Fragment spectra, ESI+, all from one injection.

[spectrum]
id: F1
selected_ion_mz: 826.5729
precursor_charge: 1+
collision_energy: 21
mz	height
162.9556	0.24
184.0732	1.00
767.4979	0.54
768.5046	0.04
[M+K]+ of PC 36:1, C44H86NO8P. This ion alone may not settle the call. Retention 8.0 min.
Peak assignments: 162.9556: C2H5KO4P+; 767.4979: C41H77KO8P+ (loss of C3H9N)

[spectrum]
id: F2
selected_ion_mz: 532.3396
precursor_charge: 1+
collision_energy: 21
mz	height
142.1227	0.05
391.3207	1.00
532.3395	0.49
Lipid: LPE 22:3 (C27H50NO7P, [M+H]+). Retention 8.0 min.
Peak assignments: 142.1227: C8H16NO+; 391.3207: C25H43O3+ (loss of C2H8NO4P); 532.3395: precursor

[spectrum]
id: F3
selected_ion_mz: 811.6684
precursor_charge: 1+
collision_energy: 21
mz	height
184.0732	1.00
Fragments are those of a sphingomyelin. Mass fits SM 42:3;O2, C47H91N2O6P, as [M+H]+. Only the total of carbons and double bonds is known. Retention 8.0 min.
Peak assignments: 184.0732: C5H15NO4P+

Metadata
Organism: Homo sapiens; human cytomegalovirus
Instrument: Thermo Orbitrap Exploris 240
Preparation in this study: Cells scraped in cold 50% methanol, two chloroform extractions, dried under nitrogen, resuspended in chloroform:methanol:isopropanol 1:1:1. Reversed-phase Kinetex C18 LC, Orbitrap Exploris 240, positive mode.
Run details: material: cultured primary fibroblast cells; dose: 100 ug/mL; strain: primary human foreskin fibroblasts (HFF); treatment: HCMV infection with phosphonoacetic acid; time: 72 hours post infection; method: positive mode, reversed phase C18
Data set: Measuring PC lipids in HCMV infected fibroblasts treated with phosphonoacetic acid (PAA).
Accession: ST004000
